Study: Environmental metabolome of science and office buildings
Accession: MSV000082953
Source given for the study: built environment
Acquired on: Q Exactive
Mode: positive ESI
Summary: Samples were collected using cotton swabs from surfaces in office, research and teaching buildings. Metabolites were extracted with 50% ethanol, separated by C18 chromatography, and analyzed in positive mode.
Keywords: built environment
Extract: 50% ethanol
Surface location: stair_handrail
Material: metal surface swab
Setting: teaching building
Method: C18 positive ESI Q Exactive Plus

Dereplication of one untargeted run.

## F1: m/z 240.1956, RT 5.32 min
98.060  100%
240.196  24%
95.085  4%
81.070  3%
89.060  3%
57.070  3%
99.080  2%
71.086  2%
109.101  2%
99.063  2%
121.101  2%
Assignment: The ion is C14H26NO2+.
Peak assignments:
240.196 C14H26NO2+ precursor
98.060 C5H8NO+ (C9H18O lost)
95.085 C7H11+ (C7H15NO2 lost)

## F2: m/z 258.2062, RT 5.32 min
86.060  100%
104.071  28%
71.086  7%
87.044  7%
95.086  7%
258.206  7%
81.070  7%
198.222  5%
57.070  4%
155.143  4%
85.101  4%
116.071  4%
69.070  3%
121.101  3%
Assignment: Likely formula C14H27NO3 ([M+H]+, ion C14H28NO3+).
Ranked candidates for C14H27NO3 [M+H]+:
GABA-C10:0, CCCCCCCCCC(=O)NCCCC(=O)O: 20%
none of these: 80%
Peak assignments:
258.206 C14H28NO3+ precursor
104.071 C4H10NO2+ (C10H18O lost)
95.086 C7H11+ (C7H17NO3 lost)
87.044 C4H7O2+ (C10H21NO lost)
86.060 C4H8NO+ (C10H20O2 lost)
81.070 C6H9+ (C8H19NO3 lost)
71.086 C5H11+ (C9H17NO3 lost)
57.070 C4H9+

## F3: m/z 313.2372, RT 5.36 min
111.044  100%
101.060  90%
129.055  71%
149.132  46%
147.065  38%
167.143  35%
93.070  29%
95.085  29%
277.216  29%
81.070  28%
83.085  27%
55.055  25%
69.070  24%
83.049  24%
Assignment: Likely formula C18H32O4 ([M+H]+, ion C18H33O4+).
Peak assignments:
277.216 C18H29O2+ (2 H2O lost)
167.143 C11H19O+ (C7H14O3 lost)
149.132 C11H17+ (C7H16O4 lost)
147.065 C6H11O4+ (C12H22 lost)
129.055 C6H9O3+ (C12H24O lost)
111.044 C6H7O2+
101.060 C5H9O2+
95.085 C7H11+
93.070 C7H9+
83.085 C6H11+
83.049 C5H7O+
81.070 C6H9+
69.070 C5H9+
55.055 C4H7+

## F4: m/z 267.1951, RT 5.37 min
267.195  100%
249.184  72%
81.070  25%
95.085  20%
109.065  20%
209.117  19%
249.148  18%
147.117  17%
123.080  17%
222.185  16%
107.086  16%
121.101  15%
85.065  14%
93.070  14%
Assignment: Likely formula C16H26O3 ([M+H]+, ion C16H27O3+).
Peak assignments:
267.195 C16H27O3+ precursor
249.184 C16H25O2+ (H2O lost)
209.117 C12H17O3+ (C4H10 lost)
147.117 C11H15+ (C5H12O3 lost)
123.080 C8H11O+ (C8H16O2 lost)
121.101 C9H13+ (C7H14O3 lost)
109.065 C7H9O+ (C9H18O2 lost)
107.086 C8H11+ (C8H16O3 lost)
95.085 C7H11+ (C9H16O3 lost)
93.070 C7H9+ (C9H18O3 lost)
85.065 C5H9O+ (C11H18O2 lost)
81.070 C6H9+ (C10H18O3 lost)

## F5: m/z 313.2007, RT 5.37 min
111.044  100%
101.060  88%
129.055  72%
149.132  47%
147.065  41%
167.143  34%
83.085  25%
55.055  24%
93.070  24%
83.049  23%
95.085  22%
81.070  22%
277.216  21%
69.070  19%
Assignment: The ion is C17H29O5+.
Peak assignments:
167.143 C11H19O+ (C6H10O4 lost)
149.132 C11H17+ (C6H12O5 lost)
147.065 C6H11O4+ (C11H18O lost)
129.055 C6H9O3+ (C11H20O2 lost)
111.044 C6H7O2+
101.060 C5H9O2+
95.085 C7H11+
93.070 C7H9+
83.085 C6H11+
83.049 C5H7O+
81.070 C6H9+
69.070 C5H9+
55.055 C4H7+
